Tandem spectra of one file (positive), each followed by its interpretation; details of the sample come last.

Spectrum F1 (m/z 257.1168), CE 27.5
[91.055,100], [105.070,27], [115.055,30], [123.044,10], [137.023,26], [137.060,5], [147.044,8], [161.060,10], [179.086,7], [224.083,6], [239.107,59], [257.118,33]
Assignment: C16H17O3+; most likely C16H16O3 as [M+H]+. No structure assigned. Estimated probability 0.97.
Peak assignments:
- 91.055 C7H7+
- 105.070 C8H9+
- 115.055 C9H7+
- 123.044 C7H7O2+
- 137.023 C7H5O3+
- 137.060 C8H9O2+
- 147.044 C9H7O2+
- 161.060 C10H9O2+ (C6H8O lost)
- 179.086 C14H11+ (C2H6O3 lost)
- 239.107 C16H15O2+ (H2O lost)
- 257.118 precursor

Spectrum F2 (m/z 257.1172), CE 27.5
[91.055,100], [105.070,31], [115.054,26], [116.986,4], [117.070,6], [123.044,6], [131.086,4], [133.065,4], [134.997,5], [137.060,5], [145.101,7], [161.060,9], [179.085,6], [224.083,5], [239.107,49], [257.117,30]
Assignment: C16H17O3+; most likely C16H16O3 as [M+H]+. No structure assigned. Likely class: Linear 1,3-diarylpropanoids. Estimated probability 0.98.
Peak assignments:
- 91.055 C7H7+
- 105.070 C8H9+
- 115.054 C9H7+
- 117.070 C9H9+
- 123.044 C7H7O2+
- 131.086 C10H11+
- 133.065 C9H9O+
- 137.060 C8H9O2+
- 145.101 C11H13+
- 161.060 C10H9O2+ (C6H8O lost)
- 179.085 C14H11+ (C2H6O3 lost)
- 239.107 C16H15O2+ (H2O lost)
- 257.117 precursor

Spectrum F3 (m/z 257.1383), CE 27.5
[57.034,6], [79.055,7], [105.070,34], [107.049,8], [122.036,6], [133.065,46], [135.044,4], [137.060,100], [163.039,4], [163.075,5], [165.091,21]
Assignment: C13H21O5+; most likely C13H20O5 as [M+H]+. No structure assigned. Estimated probability 0.99.
Chance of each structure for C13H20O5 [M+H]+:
- 50% 2-[4-(3-Hydroxypropyl)-2-methoxyphenoxy]-1,3-propanediol, COc1cc(CCCO)ccc1OC(CO)CO
- 50% none of these
Peak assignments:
- 57.034 C3H5O+
- 79.055 C6H7+
- 105.070 C8H9+
- 107.049 C7H7O+
- 133.065 C9H9O+
- 135.044 C8H7O2+
- 137.060 C8H9O2+
- 163.075 C10H11O2+ (C3H10O3 lost)
- 165.091 C10H13O2+ (C3H8O3 lost)

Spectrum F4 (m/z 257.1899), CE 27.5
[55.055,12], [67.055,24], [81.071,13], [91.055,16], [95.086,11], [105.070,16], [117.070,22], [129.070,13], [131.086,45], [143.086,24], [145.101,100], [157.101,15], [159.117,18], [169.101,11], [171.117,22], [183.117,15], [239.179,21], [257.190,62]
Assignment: The ion is C18H25O+. Estimated probability 1.00.
Peak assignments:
- 55.055 C4H7+
- 67.055 C5H7+
- 81.071 C6H9+
- 91.055 C7H7+
- 95.086 C7H11+
- 105.070 C8H9+
- 117.070 C9H9+
- 129.070 C10H9+
- 131.086 C10H11+
- 143.086 C11H11+
- 145.101 C11H13+
- 157.101 C12H13+
- 159.117 C12H15+ (C6H10O lost)
- 169.101 C13H13+ (C5H12O lost)
- 171.117 C13H15+ (C5H10O lost)
- 183.117 C14H15+ (C4H10O lost)
- 239.179 C18H23+ (H2O lost)
- 257.190 precursor

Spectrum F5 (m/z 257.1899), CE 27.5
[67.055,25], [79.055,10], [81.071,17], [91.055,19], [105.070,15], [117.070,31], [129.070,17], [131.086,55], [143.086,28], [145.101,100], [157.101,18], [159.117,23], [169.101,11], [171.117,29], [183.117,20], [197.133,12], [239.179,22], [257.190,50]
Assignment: The ion is C18H25O+. Estimated probability 1.00.
Peak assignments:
- 67.055 C5H7+
- 79.055 C6H7+
- 81.071 C6H9+
- 91.055 C7H7+
- 105.070 C8H9+
- 117.070 C9H9+
- 129.070 C10H9+
- 131.086 C10H11+
- 143.086 C11H11+
- 145.101 C11H13+
- 157.101 C12H13+
- 159.117 C12H15+ (C6H10O lost)
- 169.101 C13H13+ (C5H12O lost)
- 171.117 C13H15+ (C5H10O lost)
- 183.117 C14H15+ (C4H10O lost)
- 197.133 C15H17+ (C3H8O lost)
- 239.179 C18H23+ (H2O lost)
- 257.190 precursor

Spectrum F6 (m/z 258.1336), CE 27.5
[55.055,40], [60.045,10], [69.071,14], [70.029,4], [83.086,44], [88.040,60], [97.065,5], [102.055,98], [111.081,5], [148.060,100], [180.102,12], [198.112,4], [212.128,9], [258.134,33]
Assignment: The ion is C12H20NO5+. Estimated probability 1.00.
Peak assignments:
- 55.055 C4H7+
- 60.045 C2H6NO+
- 69.071 C5H9+
- 70.029 C3H4NO+
- 83.086 C6H11+
- 88.040 C3H6NO2+
- 97.065 C6H9O+
- 102.055 C4H8NO2+
- 111.081 C7H11O+
- 148.060 C5H10NO4+
- 180.102 C10H14NO2+ (C2H6O3 lost)
- 198.112 C10H16NO3+ (C2H4O2 lost)
- 212.128 C11H18NO3+ (CH2O2 lost)
- 258.134 precursor

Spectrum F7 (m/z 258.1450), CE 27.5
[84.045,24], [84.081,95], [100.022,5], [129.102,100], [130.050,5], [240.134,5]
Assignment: The ion is C11H20N3O4+. Estimated probability 1.00.
Chance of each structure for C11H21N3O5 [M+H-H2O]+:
- 13% gamma-Glutamyllysine, NCCCCC(NC(=O)CCC(N)C(=O)O)C(=O)O
- 87% none of these
Peak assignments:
- 84.045 C4H6NO+
- 84.081 C5H10N+
- 129.102 C6H13N2O+
- 130.050 C5H8NO3+
- 240.134 C11H18N3O3+ (H2O lost)

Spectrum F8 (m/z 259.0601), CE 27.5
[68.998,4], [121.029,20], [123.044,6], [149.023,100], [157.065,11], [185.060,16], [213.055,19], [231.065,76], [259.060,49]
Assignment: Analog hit: Taxifolin | O=C1c2c(O)cc(O)cc2OC(c2ccc(O)c(O)c2)C1O | [M+H-H2O]+ | delta -27.9949 | -CO. 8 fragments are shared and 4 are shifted. That gives C14H11O5+. Treat the relationship as a lead only.
Peak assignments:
- 68.998 C3HO2+
- 121.029 C7H5O2+
- 149.023 C8H5O3+
- 157.065 C11H9O+
- 185.060 C12H9O2+ (C2H2O3 lost)
- 213.055 C13H9O3+ (CH2O2 lost)
- 231.065 C13H11O4+ (CO lost)
- 259.060 precursor

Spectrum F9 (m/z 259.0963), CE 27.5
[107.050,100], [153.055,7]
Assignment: The ion is C15H15O4+. Estimated probability 1.00.
Peak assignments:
- 107.050 C7H7O+
- 153.055 C8H9O3+

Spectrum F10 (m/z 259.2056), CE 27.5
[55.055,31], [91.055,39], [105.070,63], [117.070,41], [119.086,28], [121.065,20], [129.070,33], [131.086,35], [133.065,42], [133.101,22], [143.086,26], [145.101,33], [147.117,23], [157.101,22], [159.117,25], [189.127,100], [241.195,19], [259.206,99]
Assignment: The ion is C18H27O+. Likely class: Fatty Acyls. Estimated probability 1.00.
Peak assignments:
- 55.055 C4H7+
- 91.055 C7H7+
- 105.070 C8H9+
- 117.070 C9H9+
- 119.086 C9H11+
- 121.065 C8H9O+
- 129.070 C10H9+
- 131.086 C10H11+
- 133.065 C9H9O+
- 133.101 C10H13+
- 143.086 C11H11+
- 145.101 C11H13+
- 147.117 C11H15+
- 157.101 C12H13+
- 159.117 C12H15+
- 189.127 C13H17O+ (C5H10 lost)
- 241.195 C18H25+ (H2O lost)
- 259.206 precursor

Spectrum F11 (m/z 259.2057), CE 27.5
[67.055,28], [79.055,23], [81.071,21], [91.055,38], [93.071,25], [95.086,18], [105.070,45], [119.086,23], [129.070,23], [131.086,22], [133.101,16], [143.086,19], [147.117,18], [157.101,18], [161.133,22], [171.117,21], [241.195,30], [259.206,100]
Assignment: The ion is C18H27O+. Likely class: Fatty Acyls. Estimated probability 1.00.
Peak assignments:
- 67.055 C5H7+
- 79.055 C6H7+
- 81.071 C6H9+
- 91.055 C7H7+
- 93.071 C7H9+
- 95.086 C7H11+
- 105.070 C8H9+
- 119.086 C9H11+
- 129.070 C10H9+
- 131.086 C10H11+
- 133.101 C10H13+
- 143.086 C11H11+
- 147.117 C11H15+
- 157.101 C12H13+
- 161.133 C12H17+ (C6H10O lost)
- 171.117 C13H15+ (C5H12O lost)
- 241.195 C18H25+ (H2O lost)
- 259.206 precursor

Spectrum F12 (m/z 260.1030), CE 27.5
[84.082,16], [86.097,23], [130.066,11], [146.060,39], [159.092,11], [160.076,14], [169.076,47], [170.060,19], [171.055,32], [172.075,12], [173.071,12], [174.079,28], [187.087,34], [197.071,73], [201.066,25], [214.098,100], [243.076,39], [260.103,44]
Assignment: C13H14N3O3+; most likely C13H13N3O3 as [M+H]+. No structure assigned. Likely class: Indoles and derivatives. Estimated probability 0.98.
Peak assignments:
- 84.082 C5H10N+
- 130.066 C9H8N+
- 146.060 C9H8NO+
- 159.092 C10H11N2+
- 160.076 C10H10NO+
- 169.076 C11H9N2+ (C2H5NO3 lost)
- 170.060 C11H8NO+ (C2H6N2O2 lost)
- 171.055 C10H7N2O+ (C3H7NO2 lost)
- 172.075 C11H10NO+ (C2H4N2O2 lost)
- 173.071 C10H9N2O+ (C3H5NO2 lost)
- 174.079 C10H10N2O+•
- 187.087 C11H11N2O+ (C2H3NO2 lost)
- 197.071 C12H9N2O+ (CH5NO2 lost)
- 201.066 C11H9N2O2+ (C2H5NO lost)
- 214.098 C12H12N3O+ (CH2O2 lost)
- 243.076 C13H11N2O3+ (NH3 lost)
- 260.103 precursor

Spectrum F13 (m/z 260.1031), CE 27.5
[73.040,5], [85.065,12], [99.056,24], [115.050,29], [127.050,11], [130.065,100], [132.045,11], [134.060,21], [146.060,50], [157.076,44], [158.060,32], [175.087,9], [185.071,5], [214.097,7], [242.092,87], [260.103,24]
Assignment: Level 3: related to the [M+H]+ ion of a known compound, CC(C)CC1NC(=O)C2CC3(O)c4ccccc4NC3N2C1=O, with -C4H8 (-56.0626 Da). 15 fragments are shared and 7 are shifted. So [M+H]+ of C13H13N3O3. The link is tentative.
Peak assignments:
- 73.040 C2H5N2O+
- 99.056 C4H7N2O+
- 115.050 C4H7N2O2+
- 127.050 C5H7N2O2+
- 130.065 C9H8N+
- 132.045 C8H6NO+
- 134.060 C8H8NO+
- 146.060 C9H8NO+
- 157.076 C10H9N2+
- 158.060 C10H8NO+
- 175.087 C10H11N2O+ (C3H3NO2 lost)
- 185.071 C11H9N2O+ (C2H5NO2 lost)
- 214.097 C12H12N3O+ (CH2O2 lost)
- 242.092 C13H12N3O2+ (H2O lost)
- 260.103 precursor

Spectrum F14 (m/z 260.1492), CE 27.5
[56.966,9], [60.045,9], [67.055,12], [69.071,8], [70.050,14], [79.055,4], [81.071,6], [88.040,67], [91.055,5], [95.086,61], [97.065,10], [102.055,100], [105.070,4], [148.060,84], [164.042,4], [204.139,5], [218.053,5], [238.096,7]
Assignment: C12H22NO5+; most likely C12H21NO5 as [M+H]+. No structure assigned. Estimated probability 0.99.
Chance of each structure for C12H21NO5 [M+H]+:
- 5% Glu-C7:0, CCCCCCC(=O)NC(CCC(=O)O)C(=O)O (in silico)
- 5% Asp-C8:0, CCCCCCCC(=O)NC(CC(=O)O)C(=O)O
- 90% none of these
Peak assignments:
- 60.045 C2H6NO+
- 67.055 C5H7+
- 69.071 C5H9+
- 79.055 C6H7+
- 81.071 C6H9+
- 88.040 C3H6NO2+
- 91.055 C7H7+
- 95.086 C7H11+
- 97.065 C6H9O+
- 102.055 C4H8NO2+
- 105.070 C8H9+
- 148.060 C5H10NO4+

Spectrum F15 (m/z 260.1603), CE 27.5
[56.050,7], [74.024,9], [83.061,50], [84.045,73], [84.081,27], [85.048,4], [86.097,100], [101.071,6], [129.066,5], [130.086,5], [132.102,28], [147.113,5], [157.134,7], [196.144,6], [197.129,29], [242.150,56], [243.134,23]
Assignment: C11H22N3O4+; most likely C11H21N3O4 as [M+H]+. No structure assigned. Estimated probability 0.96.
Chance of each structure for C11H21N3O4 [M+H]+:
- 10% Gln-Ile, CCC(C)C(NC(=O)C(N)CCC(N)=O)C(=O)O
- 6% Gln-Leu, CC(C)CC(NC(=O)C(N)CCC(N)=O)C(=O)O
- 84% none of these
Peak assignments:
- 56.050 C3H6N+
- 74.024 C2H4NO2+
- 83.061 C4H7N2+
- 84.045 C4H6NO+
- 84.081 C5H10N+
- 86.097 C5H12N+
- 101.071 C4H9N2O+
- 129.066 C5H9N2O2+
- 130.086 C6H12NO2+
- 132.102 C6H14NO2+
- 147.113 C6H15N2O2+
- 157.134 C8H17N2O+
- 196.144 C10H18N3O+ (CH2O2 + H2O lost)
- 197.129 C10H17N2O2+ (CH5NO2 lost)
- 242.150 C11H20N3O3+ (H2O lost)
- 243.134 C11H19N2O4+ (NH3 lost)

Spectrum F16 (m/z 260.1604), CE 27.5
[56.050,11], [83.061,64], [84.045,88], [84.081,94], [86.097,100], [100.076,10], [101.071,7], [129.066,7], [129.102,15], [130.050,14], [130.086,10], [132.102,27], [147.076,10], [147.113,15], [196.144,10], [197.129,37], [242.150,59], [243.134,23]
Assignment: C11H22N3O4+; most likely C11H21N3O4 as [M+H]+. No structure assigned. Estimated probability 0.97.
Chance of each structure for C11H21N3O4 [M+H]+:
- 32% Gln-Ile, CCC(C)C(NC(=O)C(N)CCC(N)=O)C(=O)O
- 4% Gln-Leu, CC(C)CC(NC(=O)C(N)CCC(N)=O)C(=O)O
- 64% none of these
Peak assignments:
- 56.050 C3H6N+
- 83.061 C4H7N2+
- 84.045 C4H6NO+
- 84.081 C5H10N+
- 86.097 C5H12N+
- 100.076 C5H10NO+
- 101.071 C4H9N2O+
- 129.066 C5H9N2O2+
- 129.102 C6H13N2O+
- 130.050 C5H8NO3+
- 130.086 C6H12NO2+
- 132.102 C6H14NO2+
- 147.076 C5H11N2O3+
- 147.113 C6H15N2O2+
- 196.144 C10H18N3O+ (CH2O2 + H2O lost)
- 197.129 C10H17N2O2+ (CH5NO2 lost)
- 242.150 C11H20N3O3+ (H2O lost)
- 243.134 C11H19N2O4+ (NH3 lost)

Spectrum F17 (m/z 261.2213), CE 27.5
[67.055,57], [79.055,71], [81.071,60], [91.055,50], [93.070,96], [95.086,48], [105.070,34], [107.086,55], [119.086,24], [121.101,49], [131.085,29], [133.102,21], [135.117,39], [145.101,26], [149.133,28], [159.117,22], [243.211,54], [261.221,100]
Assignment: The ion is C18H29O+. Estimated probability 1.00.
Peak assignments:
- 67.055 C5H7+
- 79.055 C6H7+
- 81.071 C6H9+
- 91.055 C7H7+
- 93.070 C7H9+
- 95.086 C7H11+
- 105.070 C8H9+
- 107.086 C8H11+
- 119.086 C9H11+
- 121.101 C9H13+
- 131.085 C10H11+
- 133.102 C10H13+
- 135.117 C10H15+
- 145.101 C11H13+
- 149.133 C11H17+
- 159.117 C12H15+
- 243.211 C18H27+ (H2O lost)
- 261.221 precursor

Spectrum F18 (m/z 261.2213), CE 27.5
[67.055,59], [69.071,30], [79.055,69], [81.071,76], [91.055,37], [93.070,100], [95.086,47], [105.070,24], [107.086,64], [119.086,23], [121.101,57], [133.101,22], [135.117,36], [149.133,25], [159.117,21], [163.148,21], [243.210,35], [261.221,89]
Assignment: The ion is C18H29O+. Estimated probability 1.00.
Peak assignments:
- 67.055 C5H7+
- 69.071 C5H9+
- 79.055 C6H7+
- 81.071 C6H9+
- 91.055 C7H7+
- 93.070 C7H9+
- 95.086 C7H11+
- 105.070 C8H9+
- 107.086 C8H11+
- 119.086 C9H11+
- 121.101 C9H13+
- 133.101 C10H13+
- 135.117 C10H15+
- 149.133 C11H17+
- 159.117 C12H15+
- 163.148 C12H19+ (C6H10O lost)
- 243.210 C18H27+ (H2O lost)
- 261.221 precursor

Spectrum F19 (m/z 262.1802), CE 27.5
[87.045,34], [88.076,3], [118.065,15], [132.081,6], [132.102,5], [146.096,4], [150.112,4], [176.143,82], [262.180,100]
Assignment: The ion is C16H24NO2+. Estimated probability 0.99.
Peak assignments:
- 87.045 C4H7O2+
- 88.076 C4H10NO+
- 118.065 C8H8N+
- 132.081 C9H10N+
- 132.102 C6H14NO2+
- 146.096 C10H12N+
- 176.143 C12H18N+ (C4H6O2 lost)
- 262.180 precursor

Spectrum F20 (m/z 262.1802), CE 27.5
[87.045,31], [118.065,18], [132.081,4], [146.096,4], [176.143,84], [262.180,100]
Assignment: The ion is C16H24NO2+. Estimated probability 0.99.
Peak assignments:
- 87.045 C4H7O2+
- 118.065 C8H8N+
- 132.081 C9H10N+
- 146.096 C10H12N+
- 176.143 C12H18N+ (C4H6O2 lost)
- 262.180 precursor

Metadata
Organism listed for the study: Indigofera bungeana
Acquired on: Q Exactive
Project: Reference metabolome of Indigofera bungeana, several tissues, redundant spectra removed
